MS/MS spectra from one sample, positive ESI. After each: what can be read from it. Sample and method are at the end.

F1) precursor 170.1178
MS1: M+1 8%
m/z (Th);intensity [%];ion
55.0546;29;C4H7+
67.0544;24;C5H7+
79.0543;25;C6H7+ (C3H9NO2 lost)
81.0701;11;C6H9+ (C3H7NO2 lost)
83.0856;58;C6H11+ (C3H5NO2 lost)
86.0601;11;C4H8NO+ (C5H8O lost)
93.0700;16;C7H9+ (C2H7NO2 lost)
97.1013;100;C7H13+ (C2H3NO2 lost)
100.1122;10;C6H14N+ (C3H2O2 lost)
107.0856;73;C8H11+ (CH5NO2 lost)
110.0238;30;
124.1122;40;C8H14N+ (CH2O2 lost)
125.0962;94;C8H13O+ (CH3NO lost)
135.0804;44;C9H11O+ (H2O + NH3 lost)
142.1228;42;C8H16NO+ (CO lost)
152.1070;10;C9H14NO+ (H2O lost)
153.0912;21;C9H13O2+ (NH3 lost)
170.1183;81;precursor
Assignment: The ion is C9H16NO2+. Eluted at 137 s. CE 30.

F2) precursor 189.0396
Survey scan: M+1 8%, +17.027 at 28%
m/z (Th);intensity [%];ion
55.0182;21;C3H3O+
57.0338;43;C3H5O+
69.0336;14;C4H5O+
71.0129;16;C3H3O2+
73.0285;15;C3H5O2+
87.0442;52;C4H7O2+
89.0234;8;C3H5O3+
101.0235;62;C4H5O3+ (C3H4O3 lost)
103.0391;11;C4H7O3+ (C3H2O3 lost)
114.0551;8;
115.0391;100;C5H7O3+ (C2H2O3 lost)
129.0183;37;C5H5O4+ (C2H4O2 lost)
143.0339;9;C6H7O4+ (CH2O2 lost)
147.1170;9;
157.0132;70;C6H5O5+ (CH4O lost)
165.0216;34;
171.1196;10;
175.0236;8;C6H7O6+ (CH2 lost)
Assignment: The ion is C7H9O6+. Eluted at 137 s. CE 30.

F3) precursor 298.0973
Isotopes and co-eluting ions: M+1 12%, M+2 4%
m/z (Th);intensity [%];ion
61.0110;5;C2H5S+
97.0286;2;C5H5O2+
136.0619;100;C5H6N5+ protonated adenine
145.0319;4;C6H9O2S+
163.0425;4;C6H11O3S+ (*C1OC(CSC)C(O)C1O)
298.0970;14;precursor
Assignment: [M+H]+, C11H15N5O3S, CSCC1OC(n2cnc3c(N)ncnc32)C(O)C1O, 5'-methylthioadenosine [level 2]. Compound class: Nucleosides, nucleotides, and analogues / 5-deoxyribonucleosides. Eluted at 137 s. CE 30.

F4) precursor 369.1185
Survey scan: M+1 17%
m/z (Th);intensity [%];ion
69.0336;5;C4H5O+
81.0337;5;C5H5O+
85.0285;8;C4H5O2+
97.0285;58;C5H5O2+
99.0443;2;
109.0286;5;C6H5O2+
119.0493;5;C8H7O+
127.0390;10;C6H7O3+
147.0442;7;C9H7O2+
175.0391;36;C10H7O3+
207.0654;100;C11H11O4+
369.1191;4;precursor
Assignment: The ion is C17H21O9+. Class: Cinnamic acids and derivatives. Eluted at 138 s. CE 30.

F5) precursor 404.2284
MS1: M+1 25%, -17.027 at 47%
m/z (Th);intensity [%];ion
60.0811;12;
85.0285;100;C4H5O2+
86.0319;22;
97.0287;3;
99.0442;3;
107.0858;5;C8H11+
121.1013;4;
123.0803;3;
147.1168;3;
149.0962;5;C10H13O+
151.0753;3;
165.1274;5;C11H17O+
175.0393;3;
189.1275;4;
207.0654;17;C11H11O4+
207.1380;12;C13H19O2+
345.2912;6;
369.1192;3;
Assignment: Likely formula C19H30O8 ([M+NH4]+, ion C19H34NO8+). Eluted at 138 s. CE 30.

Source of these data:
Sample origin: Arabidopsis thaliana
MS platform: Thermo Q Exactive HF hybrid Orbitrap
Material: plant tissue
Method: HILIC amide, positive mode
Dataset: Arabidopsis Nit1 knockout metabolomics
